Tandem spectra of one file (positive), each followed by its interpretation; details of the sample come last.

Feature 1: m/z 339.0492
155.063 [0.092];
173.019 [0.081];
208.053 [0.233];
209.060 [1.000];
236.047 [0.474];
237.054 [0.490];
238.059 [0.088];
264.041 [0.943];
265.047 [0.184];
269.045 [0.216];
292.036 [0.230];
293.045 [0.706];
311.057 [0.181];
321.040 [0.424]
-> Ion C18H11O7+, likely [M+H]+ of C18H10O7; structure open. Retention 8.3 min.
Annotated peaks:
  m/z 208.053 C14H8O2+•
  m/z 209.060 C14H9O2+
  m/z 236.047 C15H8O3+•
  m/z 237.054 C15H9O3+
  m/z 269.045 C15H9O5+ loss of C3H2O2
  m/z 293.045 C17H9O5+ loss of CH2O2

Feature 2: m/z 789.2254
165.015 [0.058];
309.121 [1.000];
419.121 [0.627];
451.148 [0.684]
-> Unknown. Retention 8.4 min.

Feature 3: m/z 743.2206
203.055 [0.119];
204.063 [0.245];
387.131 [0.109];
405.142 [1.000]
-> Unassigned. Retention 8.5 min.

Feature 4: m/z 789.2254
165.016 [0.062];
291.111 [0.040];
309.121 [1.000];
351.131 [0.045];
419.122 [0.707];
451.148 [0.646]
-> Unassigned. Retention 8.5 min.

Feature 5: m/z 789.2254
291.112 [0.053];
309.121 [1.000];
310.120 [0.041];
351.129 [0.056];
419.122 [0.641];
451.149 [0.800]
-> No annotation. Retention 8.6 min.

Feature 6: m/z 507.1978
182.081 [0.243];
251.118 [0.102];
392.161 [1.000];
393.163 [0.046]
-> Unknown. Retention 8.6 min.

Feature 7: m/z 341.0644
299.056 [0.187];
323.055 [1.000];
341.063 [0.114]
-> Ion C18H13O7+, likely [M+H]+ of C18H12O7; structure open. Retention 8.7 min.
Annotated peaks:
  m/z 323.055 C18H11O6+ loss of H2O
  m/z 341.063 precursor
Candidates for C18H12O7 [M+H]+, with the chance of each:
  Versicolorin B, O=C1c2cc(O)cc(O)c2C(=O)c2c1cc1c(c2O)C2CCOC2O1: 0.26
  none of these: 0.74

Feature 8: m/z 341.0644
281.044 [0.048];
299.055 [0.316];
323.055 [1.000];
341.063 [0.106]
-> Ion C18H13O7+, likely [M+H]+ of C18H12O7; structure open. Retention 8.7 min.
Annotated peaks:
  m/z 281.044 C16H9O5+ loss of C2H4O2
  m/z 299.055 C16H11O6+ loss of C2H2O
  m/z 323.055 C18H11O6+ loss of H2O
  m/z 341.063 precursor
Candidates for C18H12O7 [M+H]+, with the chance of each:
  Versicolorin B, O=C1c2cc(O)cc(O)c2C(=O)c2c1cc1c(c2O)C2CCOC2O1: 0.26
  none of these: 0.74

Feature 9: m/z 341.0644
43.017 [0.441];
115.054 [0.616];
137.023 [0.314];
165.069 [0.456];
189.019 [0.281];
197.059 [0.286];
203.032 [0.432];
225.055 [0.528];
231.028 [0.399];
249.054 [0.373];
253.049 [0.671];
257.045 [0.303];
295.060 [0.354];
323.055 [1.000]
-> Ion formula C18H13O7+; adduct and structure open. Retention 8.7 min.
Annotated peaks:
  m/z 43.017 C2H3O+
  m/z 115.054 C9H7+
  m/z 137.023 C7H5O3+
  m/z 165.069 C13H9+
  m/z 197.059 C13H9O2+
  m/z 203.032 C11H7O4+
  m/z 225.055 C14H9O3+
  m/z 231.028 C12H7O5+
  m/z 249.054 C16H9O3+ loss of C2H4O4
  m/z 253.049 C15H9O4+ loss of C3H4O3
  m/z 257.045 C14H9O5+ loss of C4H4O2
  m/z 295.060 C17H11O5+ loss of CH2O2
  m/z 323.055 C18H11O6+ loss of H2O

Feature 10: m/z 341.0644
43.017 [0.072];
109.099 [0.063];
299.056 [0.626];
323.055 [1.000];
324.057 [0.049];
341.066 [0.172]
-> Ion C18H13O7+, likely [M+H]+ of C18H12O7; structure open. Retention 8.7 min.
Annotated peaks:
  m/z 43.017 C2H3O+
  m/z 299.056 C16H11O6+ loss of C2H2O
  m/z 323.055 C18H11O6+ loss of H2O
  m/z 341.066 precursor
Candidates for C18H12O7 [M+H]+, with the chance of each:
  Versicolorin B, O=C1c2cc(O)cc(O)c2C(=O)c2c1cc1c(c2O)C2CCOC2O1: 0.26
  none of these: 0.74

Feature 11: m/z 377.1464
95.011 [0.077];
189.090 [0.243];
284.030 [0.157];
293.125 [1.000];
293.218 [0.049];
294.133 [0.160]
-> No confident match or formula. Retention 8.8 min.

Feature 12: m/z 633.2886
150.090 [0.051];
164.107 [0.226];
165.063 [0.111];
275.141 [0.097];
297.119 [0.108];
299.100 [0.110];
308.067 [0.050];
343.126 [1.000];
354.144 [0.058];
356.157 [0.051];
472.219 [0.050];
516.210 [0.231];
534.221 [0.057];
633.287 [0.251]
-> Ion C32H42N4NaO8+, likely [M+Na]+ of C32H42N4O8; structure open. Another ion of the same compound would help confirm this. Retention 8.9 min.
Annotated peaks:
  m/z 150.090 C9H12NO+
  m/z 164.107 C10H14NO+
  m/z 165.063 C6H10N2NaO2+
  m/z 633.287 precursor

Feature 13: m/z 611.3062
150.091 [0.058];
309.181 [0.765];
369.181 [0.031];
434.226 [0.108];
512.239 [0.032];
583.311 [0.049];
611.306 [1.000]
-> Ion C32H43N4O8+, likely [M+H]+ of C32H42N4O8; structure open. Class: Peptidomimetics. Retention 8.9 min.
Annotated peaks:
  m/z 150.091 C9H12NO+
  m/z 309.181 C16H25N2O4+
  m/z 369.181 C21H25N2O4+
  m/z 434.226 C22H32N3O6+
  m/z 512.239 C27H34N3O7+ loss of C5H9NO
  m/z 583.311 C31H43N4O7+ loss of CO
  m/z 611.306 precursor

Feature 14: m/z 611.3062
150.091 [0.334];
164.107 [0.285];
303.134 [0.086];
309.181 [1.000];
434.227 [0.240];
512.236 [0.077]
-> Ion C32H43N4O8+, likely [M+H]+ of C32H42N4O8; structure open. Retention 8.9 min.
Annotated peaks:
  m/z 150.091 C9H12NO+
  m/z 164.107 C10H14NO+
  m/z 303.134 C16H19N2O4+
  m/z 309.181 C16H25N2O4+
  m/z 434.227 C22H32N3O6+
  m/z 512.236 C27H34N3O7+ loss of C5H9NO

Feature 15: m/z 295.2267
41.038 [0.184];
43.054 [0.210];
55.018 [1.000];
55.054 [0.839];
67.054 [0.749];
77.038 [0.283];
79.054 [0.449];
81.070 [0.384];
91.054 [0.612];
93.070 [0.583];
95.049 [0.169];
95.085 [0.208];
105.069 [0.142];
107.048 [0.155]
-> Ion formula C18H31O3+; adduct and structure open. Retention 9.0 min.
Annotated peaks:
  m/z 41.038 C3H5+
  m/z 43.054 C3H7+
  m/z 55.018 C3H3O+
  m/z 55.054 C4H7+
  m/z 67.054 C5H7+
  m/z 77.038 C6H5+
  m/z 79.054 C6H7+
  m/z 81.070 C6H9+
  m/z 91.054 C7H7+
  m/z 93.070 C7H9+
  m/z 95.049 C6H7O+
  m/z 95.085 C7H11+
  m/z 105.069 C8H9+
  m/z 107.048 C7H7O+

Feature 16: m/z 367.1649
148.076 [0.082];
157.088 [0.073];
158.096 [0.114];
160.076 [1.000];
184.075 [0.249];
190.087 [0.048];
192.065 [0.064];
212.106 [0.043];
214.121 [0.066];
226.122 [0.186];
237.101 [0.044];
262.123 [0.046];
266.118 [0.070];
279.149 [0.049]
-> Ion C21H23N2O4+, likely [M+H]+ of C21H22N2O4; structure open. Retention 9.0 min.
Annotated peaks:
  m/z 148.076 C9H10NO+
  m/z 158.096 C11H12N+
  m/z 160.076 C10H10NO+
  m/z 184.075 C12H10NO+
  m/z 190.087 C11H12NO2+
  m/z 192.065 C10H10NO3+
  m/z 212.106 C14H14NO+
  m/z 214.121 C14H16NO+
  m/z 226.122 C15H16NO+
  m/z 237.101 C15H13N2O+
  m/z 262.123 C18H16NO+
  m/z 266.118 C17H16NO2+
  m/z 279.149 C18H19N2O+ loss of C3H4O3
Candidates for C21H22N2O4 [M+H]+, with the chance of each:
  Speradine a, CC(=O)C1=C(O)C2C3C4C(=O)N(C)c5cccc(c54)CC3C(C)(C)N2C1=O: 0.42
  none of these: 0.58

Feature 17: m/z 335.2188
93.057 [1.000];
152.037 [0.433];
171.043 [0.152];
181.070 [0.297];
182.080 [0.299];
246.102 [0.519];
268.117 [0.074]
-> No confident match or formula. Retention 9.0 min.

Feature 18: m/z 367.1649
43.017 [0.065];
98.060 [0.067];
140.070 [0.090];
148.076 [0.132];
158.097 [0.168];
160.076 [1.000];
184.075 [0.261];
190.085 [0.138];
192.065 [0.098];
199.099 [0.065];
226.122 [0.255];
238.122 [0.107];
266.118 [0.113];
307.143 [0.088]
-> Ion C21H23N2O4+, likely [M+H]+ of C21H22N2O4; structure open. Retention 9.1 min.
Annotated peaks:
  m/z 43.017 C2H3O+
  m/z 98.060 C5H8NO+
  m/z 140.070 C7H10NO2+
  m/z 148.076 C9H10NO+
  m/z 158.097 C11H12N+
  m/z 160.076 C10H10NO+
  m/z 184.075 C12H10NO+
  m/z 190.085 C11H12NO2+
  m/z 192.065 C10H10NO3+
  m/z 226.122 C15H16NO+
  m/z 238.122 C16H16NO+
  m/z 266.118 C17H16NO2+
  m/z 307.143 C19H19N2O2+ loss of C2H4O2
Candidates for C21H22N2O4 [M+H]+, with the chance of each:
  Speradine a, CC(=O)C1=C(O)C2C3C4C(=O)N(C)c5cccc(c54)CC3C(C)(C)N2C1=O: 0.42
  none of these: 0.58

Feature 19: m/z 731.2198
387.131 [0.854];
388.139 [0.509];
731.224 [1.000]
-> Unknown. Retention 9.1 min.

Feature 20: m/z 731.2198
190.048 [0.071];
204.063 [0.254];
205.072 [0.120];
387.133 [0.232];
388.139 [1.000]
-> No annotation. Retention 9.1 min.

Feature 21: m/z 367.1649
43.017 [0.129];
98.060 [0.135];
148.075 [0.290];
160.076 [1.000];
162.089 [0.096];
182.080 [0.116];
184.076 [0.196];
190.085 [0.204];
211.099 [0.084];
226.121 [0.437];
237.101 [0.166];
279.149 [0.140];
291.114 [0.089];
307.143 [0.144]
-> Ion C21H23N2O4+, likely [M+H]+ of C21H22N2O4; structure open. Retention 9.1 min.
Annotated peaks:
  m/z 43.017 C2H3O+
  m/z 98.060 C5H8NO+
  m/z 148.075 C9H10NO+
  m/z 160.076 C10H10NO+
  m/z 182.080 C9H12NO3+
  m/z 184.076 C12H10NO+
  m/z 190.085 C11H12NO2+
  m/z 226.121 C15H16NO+
  m/z 237.101 C15H13N2O+
  m/z 279.149 C18H19N2O+ loss of C3H4O3
  m/z 291.114 C18H15N2O2+ loss of C3H8O2
  m/z 307.143 C19H19N2O2+ loss of C2H4O2
Candidates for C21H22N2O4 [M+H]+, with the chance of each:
  Speradine a, CC(=O)C1=C(O)C2C3C4C(=O)N(C)c5cccc(c54)CC3C(C)(C)N2C1=O: 0.42
  none of these: 0.58

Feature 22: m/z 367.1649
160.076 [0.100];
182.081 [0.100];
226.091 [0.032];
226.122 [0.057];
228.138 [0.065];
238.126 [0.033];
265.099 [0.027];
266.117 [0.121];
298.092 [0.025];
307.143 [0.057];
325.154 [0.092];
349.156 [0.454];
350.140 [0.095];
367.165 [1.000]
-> Ion C21H23N2O4+, likely [M+H]+ of C21H22N2O4; structure open. Retention 9.1 min.
Annotated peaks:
  m/z 160.076 C10H10NO+
  m/z 182.081 C9H12NO3+
  m/z 226.122 C15H16NO+
  m/z 228.138 C15H18NO+
  m/z 266.117 C17H16NO2+
  m/z 307.143 C19H19N2O2+ loss of C2H4O2
  m/z 325.154 C19H21N2O3+ loss of C2H2O
  m/z 349.156 C21H21N2O3+ loss of H2O
  m/z 367.165 precursor
Candidates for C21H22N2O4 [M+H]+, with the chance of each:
  Speradine a, CC(=O)C1=C(O)C2C3C4C(=O)N(C)c5cccc(c54)CC3C(C)(C)N2C1=O: 0.35
  none of these: 0.65

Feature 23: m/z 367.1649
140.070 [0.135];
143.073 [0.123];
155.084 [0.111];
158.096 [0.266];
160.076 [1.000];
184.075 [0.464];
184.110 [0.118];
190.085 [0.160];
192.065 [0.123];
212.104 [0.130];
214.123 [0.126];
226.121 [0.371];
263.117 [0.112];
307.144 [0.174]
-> Formula only (level 4): C21H22N2O4, [M+H]+. Retention 9.1 min.
Annotated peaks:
  m/z 140.070 C7H10NO2+
  m/z 143.073 C10H9N+•
  m/z 155.084 C12H11+
  m/z 158.096 C11H12N+
  m/z 160.076 C10H10NO+
  m/z 184.075 C12H10NO+
  m/z 184.110 C13H14N+
  m/z 190.085 C11H12NO2+
  m/z 192.065 C10H10NO3+
  m/z 212.104 C11H16O4+•
  m/z 214.123 C14H16NO+
  m/z 226.121 C15H16NO+
  m/z 263.117 C17H15N2O+
  m/z 307.144 C19H19N2O2+ loss of C2H4O2

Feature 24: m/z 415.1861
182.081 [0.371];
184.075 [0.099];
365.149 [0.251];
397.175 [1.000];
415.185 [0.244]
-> Ion C22H27N2O6+, likely [M+H]+ of C22H26N2O6; structure open. Retention 9.2 min.
Annotated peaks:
  m/z 182.081 C9H12NO3+
  m/z 184.075 C12H10NO+
  m/z 365.149 C21H21N2O4+ loss of CH6O2
  m/z 397.175 C22H25N2O5+ loss of H2O
  m/z 415.185 precursor

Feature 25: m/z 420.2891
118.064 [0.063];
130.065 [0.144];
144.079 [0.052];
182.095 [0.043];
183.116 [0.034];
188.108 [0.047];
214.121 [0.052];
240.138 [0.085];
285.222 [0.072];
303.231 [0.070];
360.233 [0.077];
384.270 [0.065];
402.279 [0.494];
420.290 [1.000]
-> Ion formula C28H38NO2+; adduct and structure open. Retention 9.2 min.
Annotated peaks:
  m/z 118.064 C8H8N+
  m/z 130.065 C9H8N+
  m/z 144.079 C10H10N+
  m/z 182.095 C13H12N+
  m/z 183.116 C14H15+
  m/z 188.108 C12H14NO+
  m/z 214.121 C14H16NO+
  m/z 240.138 C16H18NO+
  m/z 285.222 C20H29O+
  m/z 303.231 C20H31O2+
  m/z 360.233 C25H30NO+ loss of C3H8O
  m/z 384.270 C28H34N+ loss of 2 H2O
  m/z 402.279 C28H36NO+ loss of H2O
  m/z 420.290 precursor

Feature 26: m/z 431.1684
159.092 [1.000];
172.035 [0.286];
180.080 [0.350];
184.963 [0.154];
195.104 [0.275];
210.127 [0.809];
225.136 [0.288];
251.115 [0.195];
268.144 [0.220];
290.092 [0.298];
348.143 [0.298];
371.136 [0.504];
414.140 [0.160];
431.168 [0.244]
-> No confident match or formula. Retention 9.2 min.

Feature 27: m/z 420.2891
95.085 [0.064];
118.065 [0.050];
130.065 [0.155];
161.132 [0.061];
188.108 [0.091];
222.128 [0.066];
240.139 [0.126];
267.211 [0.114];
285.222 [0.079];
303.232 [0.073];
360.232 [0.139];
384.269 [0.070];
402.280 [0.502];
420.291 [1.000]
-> Ion formula C28H38NO2+; adduct and structure open. Retention 9.2 min.
Annotated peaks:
  m/z 95.085 C7H11+
  m/z 118.065 C8H8N+
  m/z 130.065 C9H8N+
  m/z 161.132 C12H17+
  m/z 222.128 C16H16N+
  m/z 240.139 C16H18NO+
  m/z 267.211 C20H27+
  m/z 285.222 C20H29O+
  m/z 303.232 C20H31O2+
  m/z 360.232 C25H30NO+ loss of C3H8O
  m/z 384.269 C28H34N+ loss of 2 H2O
  m/z 402.280 C28H36NO+ loss of H2O
  m/z 420.291 precursor

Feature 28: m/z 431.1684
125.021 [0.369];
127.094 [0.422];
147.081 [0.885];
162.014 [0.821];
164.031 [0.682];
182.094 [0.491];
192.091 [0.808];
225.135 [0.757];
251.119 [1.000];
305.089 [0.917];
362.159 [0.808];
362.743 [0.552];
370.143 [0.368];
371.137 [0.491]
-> No annotation. Retention 9.2 min.

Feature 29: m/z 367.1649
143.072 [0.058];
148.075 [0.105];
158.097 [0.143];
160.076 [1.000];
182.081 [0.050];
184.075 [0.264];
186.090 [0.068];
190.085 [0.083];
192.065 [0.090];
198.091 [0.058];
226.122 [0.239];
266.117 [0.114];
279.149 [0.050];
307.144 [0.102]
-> Ion C21H23N2O4+, likely [M+H]+ of C21H22N2O4; structure open. Retention 9.2 min.
Annotated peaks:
  m/z 148.075 C9H10NO+
  m/z 158.097 C11H12N+
  m/z 160.076 C10H10NO+
  m/z 182.081 C9H12NO3+
  m/z 184.075 C12H10NO+
  m/z 186.090 C12H12NO+
  m/z 190.085 C11H12NO2+
  m/z 192.065 C10H10NO3+
  m/z 198.091 C13H12NO+
  m/z 226.122 C15H16NO+
  m/z 266.117 C17H16NO2+
  m/z 279.149 C18H19N2O+ loss of C3H4O3
  m/z 307.144 C19H19N2O2+ loss of C2H4O2
Candidates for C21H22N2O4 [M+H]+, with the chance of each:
  Speradine a, CC(=O)C1=C(O)C2C3C4C(=O)N(C)c5cccc(c54)CC3C(C)(C)N2C1=O: 0.42
  none of these: 0.58

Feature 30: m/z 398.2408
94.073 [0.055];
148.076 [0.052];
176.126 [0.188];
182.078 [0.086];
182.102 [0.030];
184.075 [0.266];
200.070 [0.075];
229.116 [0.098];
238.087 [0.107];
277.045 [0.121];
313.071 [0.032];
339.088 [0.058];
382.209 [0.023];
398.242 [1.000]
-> No confident match or formula. Retention 9.3 min.

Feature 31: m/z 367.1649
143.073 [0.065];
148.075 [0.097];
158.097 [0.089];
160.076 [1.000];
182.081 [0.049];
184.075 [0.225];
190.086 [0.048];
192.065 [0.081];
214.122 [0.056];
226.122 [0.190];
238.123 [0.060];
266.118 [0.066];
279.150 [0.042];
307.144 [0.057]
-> Ion C21H23N2O4+, likely [M+H]+ of C21H22N2O4; structure open. Retention 9.3 min.
Annotated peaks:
  m/z 148.075 C9H10NO+
  m/z 158.097 C11H12N+
  m/z 160.076 C10H10NO+
  m/z 182.081 C9H12NO3+
  m/z 184.075 C12H10NO+
  m/z 190.086 C11H12NO2+
  m/z 192.065 C10H10NO3+
  m/z 214.122 C14H16NO+
  m/z 226.122 C15H16NO+
  m/z 238.123 C16H16NO+
  m/z 266.118 C17H16NO2+
  m/z 279.150 C18H19N2O+ loss of C3H4O3
  m/z 307.144 C19H19N2O2+ loss of C2H4O2
Candidates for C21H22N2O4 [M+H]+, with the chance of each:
  Speradine a, CC(=O)C1=C(O)C2C3C4C(=O)N(C)c5cccc(c54)CC3C(C)(C)N2C1=O: 0.42
  none of these: 0.58

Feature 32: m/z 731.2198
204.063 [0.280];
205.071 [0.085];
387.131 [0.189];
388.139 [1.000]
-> No annotation. Retention 9.3 min.

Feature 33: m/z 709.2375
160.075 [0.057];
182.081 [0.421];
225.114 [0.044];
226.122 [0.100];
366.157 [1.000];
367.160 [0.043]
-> No annotation. Retention 9.3 min.

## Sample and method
Source: Aspergillus section Flavi
Instrument: Agilent Quadrupole Time-of-Flight LC/MS
Study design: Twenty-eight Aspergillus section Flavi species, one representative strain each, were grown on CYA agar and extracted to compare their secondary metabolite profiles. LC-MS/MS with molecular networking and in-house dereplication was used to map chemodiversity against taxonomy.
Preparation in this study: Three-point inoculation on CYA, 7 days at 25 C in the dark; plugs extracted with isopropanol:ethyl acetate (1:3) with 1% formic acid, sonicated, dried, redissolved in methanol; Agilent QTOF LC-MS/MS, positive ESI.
Sample: time: 7 days; extract: isopropanol:ethyl acetate (1:3) with 1% formic acid; material: agar culture plugs; medium: Czapek yeast agar (CYA)
Data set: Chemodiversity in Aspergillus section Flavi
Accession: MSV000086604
